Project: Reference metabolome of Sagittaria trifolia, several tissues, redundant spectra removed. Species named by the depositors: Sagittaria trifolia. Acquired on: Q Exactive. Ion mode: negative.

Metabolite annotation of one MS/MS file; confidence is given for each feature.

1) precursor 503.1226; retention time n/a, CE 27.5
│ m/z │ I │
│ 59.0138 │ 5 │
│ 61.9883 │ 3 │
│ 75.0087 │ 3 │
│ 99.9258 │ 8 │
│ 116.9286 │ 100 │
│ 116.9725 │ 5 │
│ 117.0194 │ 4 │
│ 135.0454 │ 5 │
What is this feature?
Unknown.

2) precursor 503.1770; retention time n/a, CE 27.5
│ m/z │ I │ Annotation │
│ 59.0137 │ 4 │  │
│ 93.0346 │ 4 │  │
│ 135.0453 │ 100 │ C8H7O2- │
Identity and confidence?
The ion is C22H31O13-.

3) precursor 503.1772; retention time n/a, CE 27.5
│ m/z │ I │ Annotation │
│ 58.0531 │ 5 │  │
│ 59.0137 │ 52 │ C2H3O2- │
│ 71.0138 │ 13 │ C3H3O2- │
│ 73.0296 │ 25 │ C3H5O2- │
│ 85.0294 │ 7 │ C4H5O2- │
│ 87.0091 │ 9 │ C3H3O3- │
│ 89.0241 │ 12 │ C3H5O3- │
│ 101.0240 │ 31 │ C4H5O3- │
│ 103.0400 │ 7 │ C4H7O3- │
│ 115.0403 │ 9 │ C5H7O3- │
│ 119.0349 │ 9 │ C4H7O4- │
│ 143.0347 │ 7 │ C6H7O4- │
│ 145.0510 │ 7 │ C6H9O4- │
│ 162.0323 │ 55 │  │
│ 163.0612 │ 33 │ C6H11O5- │
│ 177.0558 │ 100 │ C10H9O3- │
│ 178.2276 │ 6 │  │
│ 205.0716 │ 12 │ C8H13O6- │
│ 503.1745 │ 11 │ C22H31O13- (precursor) │
What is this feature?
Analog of Forsythoside E (CC1OC(OCC2OC(OCCc3ccc(O)c(O)c3)C(O)C(O)C2O)C(O)C(O)C1O); mass difference +42.0106, +C2H2O. So [M-H]- of C22H32O13. The formula is firmer than the structure.

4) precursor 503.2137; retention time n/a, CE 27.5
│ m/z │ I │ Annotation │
│ 59.0138 │ 100 │ C2H3O2- │
│ 71.0139 │ 6 │ C3H3O2- │
│ 73.0295 │ 14 │ C3H5O2- │
│ 89.0245 │ 3 │  │
│ 101.0246 │ 9 │ C4H5O3- │
│ 113.0246 │ 4 │  │
│ 411.1663 │ 12 │ C20H27O9- (loss of C3H8O3) │
Best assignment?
The ion is C23H35O12-. Likely class: Fatty Acyls.

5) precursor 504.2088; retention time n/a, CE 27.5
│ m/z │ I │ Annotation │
│ 50.0491 │ 5 │  │
│ 51.9938 │ 6 │  │
│ 59.0138 │ 67 │ C2H3O2- │
│ 61.9882 │ 14 │  │
│ 71.0138 │ 63 │ C3H3O2- │
│ 85.0293 │ 9 │ C4H5O2- │
│ 89.0245 │ 87 │ C3H5O3- │
│ 101.0243 │ 23 │ C4H5O3- │
│ 113.0247 │ 11 │ C5H5O3- │
│ 125.0241 │ 19 │ C6H5O3- │
│ 131.0346 │ 28 │ C5H7O4- │
│ 149.0456 │ 49 │ C5H9O5- │
│ 167.1079 │ 100 │ C10H15O2- │
│ 170.0465 │ 7 │ C7H8NO4- │
│ 191.0569 │ 7 │ C7H11O6- │
│ 233.0675 │ 6 │ C9H13O7- │
│ 293.0883 │ 72 │ C11H17O9- │
│ 349.8125 │ 6 │  │
│ 468.3253 │ 12 │  │
What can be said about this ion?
Best ion formula, uncertain: C22H34NO12-.

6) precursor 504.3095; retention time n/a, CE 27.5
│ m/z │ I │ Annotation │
│ 78.9591 │ 7 │ O3P- │
│ 152.9961 │ 3 │  │
│ 242.0798 │ 4 │  │
│ 277.2173 │ 8 │ C18H29O2- │
│ 279.2329 │ 100 │ C18H31O2- │
│ 280.2363 │ 3 │  │
│ 504.3103 │ 11 │ C25H47NO7P- (precursor) │
Annotation?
Likely formula C25H48NO7P ([M-H]-, ion C25H47NO7P-).
Ranked candidates for C25H48NO7P [M-H]-: CCCCCC=CCC=CCCCCCCCC(=O)OCC(O)COP(=O)(O)OCCN(C)C (in silico), p=13%; CCCCCC=CCC=CCCCCCCCC(=O)OC(CO)COP(=O)(O)OCCN(C)C, p=13%; none of these, p=74%

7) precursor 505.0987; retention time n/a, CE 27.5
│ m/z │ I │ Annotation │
│ 59.0137 │ 3 │  │
│ 151.0037 │ 10 │  │
│ 178.9985 │ 5 │  │
│ 227.0350 │ 4 │ C13H7O4- │
│ 243.0296 │ 12 │ C13H7O5- │
│ 255.0298 │ 30 │  │
│ 271.0247 │ 66 │  │
│ 272.0304 │ 4 │  │
│ 300.0274 │ 100 │ C15H8O7-• │
│ 301.0350 │ 39 │ C15H9O7- │
│ 463.0891 │ 3 │  │
│ 505.0988 │ 69 │ C23H21O13- (precursor) │
What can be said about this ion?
Quercetin-3-O-glucosyl-6''-acetate, C23H22O13, [M-H]-, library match (level 2). SMILES CC(=O)OCC1OC(Oc2c(-c3ccc(O)c(O)c3)oc3cc(O)cc(O)c3c2=O)C(O)C(O)C1O A positional isomer or stereoisomer could give the same spectrum.

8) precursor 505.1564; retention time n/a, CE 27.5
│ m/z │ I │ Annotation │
│ 59.0138 │ 9 │ C2H3O2- │
│ 71.0137 │ 4 │ C3H3O2- │
│ 73.0294 │ 6 │ C3H5O2- │
│ 101.0243 │ 3 │  │
│ 121.0295 │ 32 │ C7H5O2- │
│ 138.0321 │ 4 │  │
│ 153.0557 │ 27 │ C8H9O3- │
│ 182.0216 │ 4 │  │
│ 197.0455 │ 100 │ C9H9O5- │
│ 239.0561 │ 9 │ C11H11O6- │
What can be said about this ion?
The ion is C21H29O14-.

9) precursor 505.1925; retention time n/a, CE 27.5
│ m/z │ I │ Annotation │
│ 59.0138 │ 100 │ C2H3O2- │
│ 61.9883 │ 8 │  │
│ 69.0345 │ 6 │ C4H5O- │
│ 71.0138 │ 51 │ C3H3O2- │
│ 73.0294 │ 25 │ C3H5O2- │
│ 81.0347 │ 10 │ C5H5O- │
│ 83.0137 │ 5 │ C4H3O2- │
│ 85.0294 │ 19 │ C4H5O2- │
│ 87.0087 │ 4 │ C3H3O3- │
│ 89.0245 │ 33 │ C3H5O3- │
│ 97.0295 │ 10 │ C5H5O2- │
│ 99.0087 │ 3 │  │
│ 101.0246 │ 33 │ C4H5O3- │
│ 103.0401 │ 29 │ C4H7O3- │
│ 119.0351 │ 15 │ C4H7O4- │
│ 125.0246 │ 41 │ C6H5O3- │
│ 137.0609 │ 53 │ C8H9O2- │
│ 143.0345 │ 3 │  │
│ 145.0506 │ 7 │ C6H9O4- │
│ 161.0251 │ 4 │  │
│ 163.0613 │ 40 │ C6H11O5- │
│ 181.0511 │ 6 │ C9H9O4- │
│ 247.0818 │ 9 │ C10H15O7- │
│ 307.1037 │ 48 │ C12H19O9- (loss of C10H14O4) │
│ 343.1038 │ 6 │ C15H19O9- (loss of C7H14O4) │
│ 369.1951 │ 3 │  │
What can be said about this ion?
The ion is C22H33O13-.

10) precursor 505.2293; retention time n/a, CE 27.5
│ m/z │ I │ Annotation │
│ 59.0138 │ 100 │ C2H3O2- │
│ 71.0138 │ 65 │ C3H3O2- │
│ 73.0295 │ 7 │ C3H5O2- │
│ 83.0138 │ 4 │ C4H3O2- │
│ 85.0295 │ 12 │ C4H5O2- │
│ 89.0245 │ 78 │ C3H5O3- │
│ 95.0138 │ 4 │  │
│ 101.0245 │ 39 │ C4H5O3- │
│ 113.0245 │ 26 │ C5H5O3- │
│ 119.0351 │ 28 │ C4H7O4- │
│ 131.0351 │ 12 │ C5H7O4- │
│ 143.0353 │ 7 │ C6H7O4- │
│ 149.0456 │ 19 │ C5H9O5- │
│ 161.0458 │ 8 │ C6H9O5- │
│ 179.0562 │ 19 │ C6H11O6- │
│ 191.0557 │ 4 │ C7H11O6- │
│ 313.1657 │ 45 │ C16H25O6- (loss of C7H12O6) │
│ 445.2079 │ 67 │ C21H33O10- (loss of C2H4O2) │
│ 446.2094 │ 4 │  │
Which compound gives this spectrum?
The ion is C23H37O12-.
Ranked candidates for C21H34O10 [M+CH3COO]-: CC1(C)C2C=C(COC3OC(COC4OCC(O)(CO)C4O)C(O)C(O)C3O)CC1C2, p=10%; none of these, p=90%

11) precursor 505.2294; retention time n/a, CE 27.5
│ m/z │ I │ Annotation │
│ 59.0138 │ 100 │ C2H3O2- │
│ 71.0138 │ 63 │ C3H3O2- │
│ 73.0295 │ 13 │ C3H5O2- │
│ 83.0138 │ 5 │ C4H3O2- │
│ 85.0295 │ 15 │ C4H5O2- │
│ 87.0087 │ 6 │ C3H3O3- │
│ 89.0245 │ 81 │ C3H5O3- │
│ 101.0245 │ 42 │ C4H5O3- │
│ 111.0088 │ 3 │  │
│ 113.0245 │ 16 │ C5H5O3- │
│ 119.0351 │ 12 │ C4H7O4- │
│ 125.0245 │ 3 │  │
│ 131.0350 │ 40 │ C5H7O4- │
│ 135.0454 │ 3 │  │
│ 143.0350 │ 3 │  │
│ 149.0455 │ 54 │ C5H9O5- │
│ 179.0353 │ 3 │  │
│ 179.0555 │ 3 │  │
│ 191.0561 │ 18 │ C7H11O6- │
│ 313.1659 │ 7 │ C16H25O6- (loss of C7H12O6) │
│ 445.2079 │ 92 │ C21H33O10- (loss of C2H4O2) │
│ 446.2094 │ 5 │  │
Annotation?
The ion is C23H37O12-.
Ranked candidates for C21H34O10 [M+CH3COO]-: CC1(C)C2C=C(COC3OC(COC4OCC(O)(CO)C4O)C(O)C(O)C3O)CC1C2, p=10%; none of these, p=90%

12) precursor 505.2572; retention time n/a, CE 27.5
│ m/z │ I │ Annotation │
│ 78.9591 │ 9 │ O3P- │
│ 152.9960 │ 15 │ C3H6O5P- │
│ 277.2173 │ 100 │ C18H29O2- │
│ 278.2205 │ 4 │  │
│ 505.2576 │ 35 │ C24H42O9P- (precursor) │
Which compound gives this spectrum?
[M-H]- of LPG 18:3, C24H43O9P (rule-based lipid annotation).
